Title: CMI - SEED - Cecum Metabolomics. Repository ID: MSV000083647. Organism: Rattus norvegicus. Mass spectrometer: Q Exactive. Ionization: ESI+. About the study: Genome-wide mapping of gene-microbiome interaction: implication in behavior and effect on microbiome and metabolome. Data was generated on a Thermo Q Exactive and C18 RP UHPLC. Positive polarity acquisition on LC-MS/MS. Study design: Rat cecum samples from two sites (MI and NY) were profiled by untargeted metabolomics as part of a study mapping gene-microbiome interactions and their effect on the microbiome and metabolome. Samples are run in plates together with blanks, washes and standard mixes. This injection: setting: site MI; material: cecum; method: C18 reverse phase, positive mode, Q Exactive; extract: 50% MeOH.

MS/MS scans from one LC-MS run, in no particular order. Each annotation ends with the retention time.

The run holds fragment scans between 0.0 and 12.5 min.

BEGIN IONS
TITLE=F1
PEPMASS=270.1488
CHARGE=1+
50.9159 3
55.0547 7 C4H7+
56.0870 3
83.0497 5 C5H7O+
101.0599 18 C5H9O2+
132.9814 4
143.8492 3
170.0965 73 C12H12N+
185.0625 4
188.0703 7 C11H10NO2+ (C6H10 lost)
191.7846 4
204.1017 15 C12H14NO2+ (C5H6 lost)
270.1490 100 C17H20NO2+ precursor
END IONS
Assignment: Ion C17H20NO2+, likely [M]+ of C17H20NO2; structure open. RT = 2.83 min.
Structure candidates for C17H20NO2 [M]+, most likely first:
0.09 O=C(O)CCCC[n+]1ccc(Cc2ccccc2)cc1 (in silico)
0.08 O=C(O)CCCC[n+]1cccc(Cc2ccccc2)c1 (in silico)
0.83 none of these

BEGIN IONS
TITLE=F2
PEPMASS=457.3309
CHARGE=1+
95.0857 66 C7H11+
105.0699 42 C8H9+
107.0856 55 C8H11+
109.1013 52 C8H13+
119.0856 87 C9H11+
121.1012 54 C9H13+
133.1012 51 C10H13+
147.1171 45 C11H15+
159.1174 58 C12H15+
161.1326 83 C12H17+
173.1327 42 C13H17+
175.1480 35 C13H19+
187.1483 38 C14H19+
189.1637 37 C14H21+
201.1636 65 C15H21+
219.1747 100 C15H23O+
439.3200 40 C29H43O3+ (H2O lost)
457.3326 58 C29H45O4+ precursor
END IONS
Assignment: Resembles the [M+H-H2O]+ spectrum of Asiatic Acid (CC1CCC2(C(=O)O)CCC3(C)C(=CCC4C5(C)CC(O)C(O)C(C)(CO)C5CCC43C)C2C1C, m/z 471.3469); the precursor differs by -CH2. Ion formula C29H45O4+. The formula is firmer than the structure. RT = 4.74 min

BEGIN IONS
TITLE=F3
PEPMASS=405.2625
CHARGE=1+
81.0700 8 C6H9+
93.0700 9 C7H9+
95.0858 13 C7H11+
107.0853 21 C8H11+
119.0856 12 C9H11+
121.1012 11 C9H13+
133.1016 9 C10H13+
135.1158 8
145.1014 14 C11H13+
147.1171 8 C11H15+
157.1016 11 C12H13+
159.1172 28 C12H15+
173.1323 13 C13H17+
191.1437 9 C13H19O+
199.1488 13 C15H19+
213.1642 10 C16H21+
369.2408 11
405.2639 100 C24H37O5+ precursor
END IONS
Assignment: Ion C24H37O5+, likely [M+H]+ of C24H36O5; structure open. Class: Steroids and steroid derivatives. RT = 4.40 min

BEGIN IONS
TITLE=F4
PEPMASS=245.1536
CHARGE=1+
62.0546 6
64.9097 6
70.8989 6
71.9762 7
99.1024 7
143.0856 11 C11H11+
145.1009 10 C11H13+
146.0708 7
157.1012 53 C12H13+ (C4H8O2 lost)
158.1092 12 C12H14+•
159.1170 29 C12H15+ (C4H6O2 lost)
171.1166 11 C13H15+ (C3H6O2 lost)
199.1482 100 C15H19+ (CH2O2 lost)
204.1147 7
245.1531 74 C16H21O2+ precursor
END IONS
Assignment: The ion is C16H21O2+. RT = 5.54 min

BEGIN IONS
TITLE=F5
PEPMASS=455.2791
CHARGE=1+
95.0857 12 C7H11+
107.0856 8 C8H11+
109.1008 8 C8H13+
133.1011 25 C10H13+
145.1012 10 C11H13+
147.1167 10 C11H15+
159.1172 11 C12H15+
161.1325 10 C12H17+
173.1323 9 C13H17+
175.1485 9 C13H19+
185.1331 9 C14H17+
187.1119 8 C13H15O+
199.1126 11 C14H15O+
201.1275 100 C14H17O+
203.1430 21 C14H19O+
215.1433 8 C15H19O+
437.2668 65 C28H37O4+ (H2O lost)
455.2796 34 C28H39O5+ precursor
END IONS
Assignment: The ion is C28H39O5+. RT = 4.46 min

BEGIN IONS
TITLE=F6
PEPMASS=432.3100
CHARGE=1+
76.0396 68 C2H6NO2+
81.0699 30 C6H9+
95.0858 18 C7H11+
107.0858 25 C8H11+
121.1016 20 C9H13+
133.1013 19 C10H13+
135.1171 28 C10H15+
147.1167 23 C11H15+
158.0810 21 C7H12NO3+ (*C(C)CCC(=O)NCC(=O)O)
159.1170 19 C12H15+
161.1326 40 C12H17+
175.1492 27 C13H19+
189.1636 18 C14H21+
201.1629 31 C15H21+
215.1802 27 C16H23+
321.2571 35 C24H33+
339.2678 49 C24H35O+ (C2H7NO3 lost)
414.3011 100 C26H40NO3+ (H2O lost)
END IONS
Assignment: Putatively Glycoursodeoxycholic acid (C26H43NO5, [M+H-H2O]+): CC(CCC(=O)NCC(=O)O)C1CCC2C3C(O)CC4CC(O)CCC4(C)C3CCC12C. RT = 4.56 min

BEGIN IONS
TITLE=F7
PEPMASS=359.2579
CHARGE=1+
95.0855 9 C7H11+
109.1014 6 C8H13+
131.0848 5 C10H11+
135.1171 8 C10H15+
145.1023 5
145.9734 5
159.1168 6 C12H15+
171.1169 9 C13H15+
173.1323 7 C13H17+
185.1312 5
197.7682 5
199.1479 10 C15H19+
213.1286 6
218.9784 5
227.1794 6 C17H23+
341.2477 100 C23H33O2+ (H2O lost)
342.2517 10
359.2600 21 C23H35O3+ precursor
END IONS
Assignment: The ion is C23H35O3+. RT = 4.58 min

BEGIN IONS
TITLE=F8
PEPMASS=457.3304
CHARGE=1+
95.0856 16 C7H11+
105.0692 10 C8H9+
107.0856 11 C8H11+
119.0857 13 C9H11+
145.1015 16 C11H13+
147.1177 15 C11H15+
154.8241 8
159.1169 16 C12H15+
161.1325 9 C12H17+
173.1321 12 C13H17+
187.1482 16 C14H19+
199.1117 17 C14H15O+
201.1276 100 C14H17O+
203.1425 11 C14H19O+
215.1439 18 C15H19O+
303.6906 9
372.2851 9
439.2801 13
END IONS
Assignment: The ion is C29H45O4+. RT = 4.22 min.
Structure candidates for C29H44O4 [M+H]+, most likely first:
0.13 CC1(C)CCC2=C(C1)C1=CCC3C4(C)CC(O)C(O)C(C)(CO)C4CCC3(C)C1(C)CC2=O
0.12 C=C(C)C1CC(O)C2(CO)CCC3(C)C(CCC4C5=CC(=O)C(O)C(C)(C)C5CCC43C)C12
0.09 CC(C)=CCCC1=C2C(CC3(C)C2CC(O)C2C4(C)CCC(O)C(C)C4CCC23C)OC1=O
0.05 CC1(C)CC2C3=CCC4C5(C)CCC(O)C(C)(C=O)C5CCC4(C)C3(C)CC(=O)C2CC1O
0.61 none of these

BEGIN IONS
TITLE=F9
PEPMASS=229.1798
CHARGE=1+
57.0340 42 C3H5O+
57.0704 63 C4H9+
59.9464 4
63.0403 5
67.0546 20 C5H7+
69.0702 7 C5H9+
71.0859 93 C5H11+
78.0503 4
81.0702 58 C6H9+
85.1013 46 C6H13+
89.0596 9
95.0857 60 C7H11+
103.0751 10 C5H11O2+
145.1024 5
150.0243 6
155.1432 26 C10H19O+ (C3H6O2 lost)
173.1539 26 C10H21O2+ (C3H4O lost)
229.1784 100 C13H25O3+ precursor
END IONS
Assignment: Lipid MG 10:0 (C13H26O4, [M+H-H2O]+); chains and positions are not fixed. RT = 4.75 min

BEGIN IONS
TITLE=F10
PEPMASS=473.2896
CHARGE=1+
81.0701 6 C6H9+
95.0855 7 C7H11+
105.0699 6 C8H9+
107.0856 10 C8H11+
131.0858 6 C10H11+
145.1021 7 C11H13+
159.1161 6 C12H15+
173.1311 8
185.1323 13 C14H17+
199.1121 26 C14H15O+
201.1273 100 C14H17O+
215.1430 21 C15H19O+
259.7676 6
294.8574 6
301.0255 6
455.2786 53 C28H39O5+ (H2O lost)
456.2827 8
473.2900 35 C28H41O6+ precursor
END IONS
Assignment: The ion is C28H41O6+. RT = 3.90 min

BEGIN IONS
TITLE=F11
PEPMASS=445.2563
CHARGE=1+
57.9103 4
67.0548 4 C5H7+
75.0264 6
88.9130 4
97.0648 8 C6H9O+
123.1172 5 C9H15+
149.1323 5 C11H17+
161.1325 5 C12H17+
171.9976 5
199.1477 8 C15H19+
213.1636 5 C16H21+
427.2456 100 C24H36NaO5+ (H2O lost)
427.3088 7
427.3214 7
428.2468 10
445.2540 11 C24H38NaO6+ precursor
END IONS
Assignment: Ion C24H38NaO6+, likely [M+Na]+ of C24H38O6; structure open. RT = 4.82 min

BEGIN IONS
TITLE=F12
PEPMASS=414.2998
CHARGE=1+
76.0396 87 C2H6NO2+
81.0701 74 C6H9+
95.0856 35 C7H11+
107.0856 29 C8H11+
119.0855 29 C9H11+
133.1012 34 C10H13+
135.1168 44 C10H15+
147.1168 43 C11H15+
149.1326 33 C11H17+
158.0812 45 C7H12NO3+
159.1171 29 C12H15+
161.1326 60 C12H17+
175.1482 44 C13H19+
201.1637 49 C15H21+
215.1796 38 C16H23+
321.2575 43 C24H33+ (C2H7NO3 lost)
339.2681 63 C24H35O+ (C2H5NO2 lost)
414.3007 100 C26H40NO3+ precursor
END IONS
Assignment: The ion is C26H40NO3+. Class: Steroids and steroid derivatives. RT = 4.54 min

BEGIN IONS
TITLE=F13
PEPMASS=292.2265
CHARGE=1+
55.0547 13 C4H7+
65.9046 5
95.0854 6 C7H11+
108.0812 7 C7H10N+
126.9997 6
168.1023 11 C9H14NO2+
173.0567 6
192.1747 46 C13H22N+
275.2020 6
283.0801 6
292.2266 100 C18H30NO2+ precursor
END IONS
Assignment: Ion C18H30NO2+, likely [M+H]+ of C18H29NO2; structure open. RT = 4.07 min.
Structure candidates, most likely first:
0.15 Nandrolone, CC12CCC3C4CCC(=O)C=C4CCC3C1CCC2O as [M+NH4]+
0.03 CC(C)(C)OC(=O)N1C2C=C(CC3CCC3)CC1CCC2 as [M+H]+
0.82 none of these

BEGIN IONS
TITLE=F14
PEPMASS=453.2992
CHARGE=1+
81.0701 30 C6H9+
95.0856 42 C7H11+
105.0697 35 C8H9+
107.0855 33 C8H11+
119.0858 49 C9H11+
121.1013 31 C9H13+
133.1013 45 C10H13+
145.1013 45 C11H13+
147.1167 51 C11H15+
159.1164 53 C12H15+
161.1329 44 C12H17+
171.1170 36 C13H15+
173.1321 46 C13H17+
185.1327 31 C14H17+
187.1485 35 C14H19+
197.1327 28 C15H17+
199.1484 30 C15H19+
453.3023 100 C29H41O4+ precursor
END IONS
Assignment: The ion is C29H41O4+. RT = 4.55 min

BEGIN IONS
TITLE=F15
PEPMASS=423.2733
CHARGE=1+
81.0701 19 C6H9+
93.0697 34 C7H9+
95.0855 47 C7H11+
105.0700 23 C8H9+
107.0856 28 C8H11+
109.1015 24 C8H13+
119.0857 27 C9H11+
121.1014 21 C9H13+
133.1011 30 C10H13+
135.1167 29 C10H15+
145.1013 30 C11H13+
147.1168 23 C11H15+
159.1169 29 C12H15+
173.1327 23 C13H17+
341.2483 33 C23H33O2+ (CH6O4 lost)
351.2317 25 C24H31O2+ (H8O4 lost)
405.2644 100 C24H37O5+ (H2O lost)
406.2671 20
END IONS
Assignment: The ion is C24H39O6+. RT = 4.87 min

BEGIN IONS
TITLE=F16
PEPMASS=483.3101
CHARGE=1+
95.0859 27 C7H11+
119.0860 31 C9H11+
133.1015 18 C10H13+
145.1017 22 C11H13+
147.1177 24 C11H15+
157.1016 23 C12H13+
159.1167 100 C12H15+
161.1325 34 C12H17+
173.1335 23 C13H17+
175.1480 38 C13H19+
185.1324 55 C14H17+
187.1479 35 C14H19+
199.1488 31 C15H19+
203.1443 23
231.1389 18 C15H19O2+
233.1547 32
437.3058 20 C29H41O3+ (CH2O2 lost)
483.3139 24 C30H43O5+ precursor
END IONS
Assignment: The ion is C30H43O5+. RT = 5.35 min

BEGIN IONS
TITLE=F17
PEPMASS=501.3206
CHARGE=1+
55.0547 23 C4H7+
109.1015 36 C8H13+
119.0854 22 C9H11+
135.1168 36 C10H15+
145.1013 27 C11H13+
149.0964 100 C10H13O+
159.1169 30 C12H15+
161.1325 30 C12H17+
171.1174 13 C13H15+
173.1324 36 C13H17+
175.1481 78 C13H19+
185.1323 58 C14H17+
187.1487 44 C14H19+
199.1479 24 C15H19+
233.1541 24 C15H21O2+
437.3061 23 C29H41O3+ (CH2O2 + H2O lost)
455.3154 48 C29H43O4+ (CH2O2 lost)
483.3082 25
END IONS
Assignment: The ion is C30H45O6+. Class: Prenol lipids. RT = 5.35 min

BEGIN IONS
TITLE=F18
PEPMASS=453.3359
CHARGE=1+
95.0854 71 C7H11+
107.0855 39 C8H11+
109.1014 71 C8H13+
119.0857 70 C9H11+
121.1013 51 C9H13+
133.1017 49 C10H13+
145.1014 34 C11H13+
147.1165 39 C11H15+
159.1167 62 C12H15+
161.1324 50 C12H17+
163.1480 54 C12H19+
173.1332 60 C13H17+
175.1480 65 C13H19+
187.1479 49 C14H19+
201.1636 81 C15H21+
203.1795 67 C15H23+
215.1796 43 C16H23+
453.3361 100 C30H45O3+ precursor
END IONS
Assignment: The ion is C30H45O3+. RT = 5.95 min

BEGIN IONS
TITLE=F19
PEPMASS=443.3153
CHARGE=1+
81.0700 33 C6H9+
95.0856 48 C7H11+
105.0699 34 C8H9+
107.0856 32 C8H11+
109.1013 29 C8H13+
119.0854 59 C9H11+
123.0803 79
131.0854 45 C10H11+
133.1011 46 C10H13+
145.1013 43 C11H13+
157.1016 29 C12H13+
159.1165 73 C12H15+
161.1325 38 C12H17+
173.1326 84 C13H17+
177.1272 53 C12H17O+
187.1479 37 C14H19+
425.3067 37 C28H41O3+ (H2O lost)
443.3176 100 C28H43O4+ precursor
END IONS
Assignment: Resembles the [M+H-H2O]+ spectrum of Asiatic Acid (CC1CCC2(C(=O)O)CCC3(C)C(=CCC4C5(C)CC(O)C(O)C(C)(CO)C5CCC43C)C2C1C, m/z 471.3469); the precursor differs by -C2H4. That gives C28H43O4+. The scaffold is a hypothesis. RT = 4.19 min

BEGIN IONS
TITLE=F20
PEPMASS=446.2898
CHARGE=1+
95.0856 66 C7H11+
107.0854 29 C8H11+
123.0804 32 C8H11O+
131.0856 27 C10H11+
145.1009 35 C11H13+
147.1165 39 C11H15+
157.1013 47 C12H13+
159.1169 45 C12H15+
199.1477 38 C15H19+
209.1328 38 C16H17+
211.1479 36 C16H19+
253.1948 32 C19H25+
307.2411 86 C23H31+
317.2252 40 C24H29+
325.2517 96 C23H33O+
335.2365 100 C24H31O+
353.2472 78 C24H33O2+ (C2H7NO3 lost)
428.2799 36 C26H38NO4+ (H2O lost)
END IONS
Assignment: The ion is C26H40NO5+. Class: Steroids and steroid derivatives. RT = 4.19 min

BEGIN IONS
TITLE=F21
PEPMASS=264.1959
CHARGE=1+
55.0548 9 C4H7+
83.0494 5 C5H7O+
101.0597 31 C5H9O2+
107.0490 6 C7H7O+
164.1432 70 C11H18N+
165.1390 4
247.0760 10
257.1454 4
264.1959 100 C16H26NO2+ precursor
END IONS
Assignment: The ion is C16H26NO2+. RT = 3.17 min

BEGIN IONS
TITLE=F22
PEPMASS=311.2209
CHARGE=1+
55.0547 53 C4H7+
56.0418 53
66.9516 55
67.0544 60 C5H7+
81.0701 95 C6H9+
93.0697 80 C7H9+
95.0855 100 C7H11+
107.0861 64 C8H11+
114.1360 59
119.0856 95 C9H11+
133.1010 75 C10H13+
156.0109 91
169.1016 99 C13H13+
176.0923 59
185.7977 56
216.8558 66
293.2108 81 C18H29O3+ (H2O lost)
END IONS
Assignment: Ion formula probably C18H31O4+. RT = 4.30 min
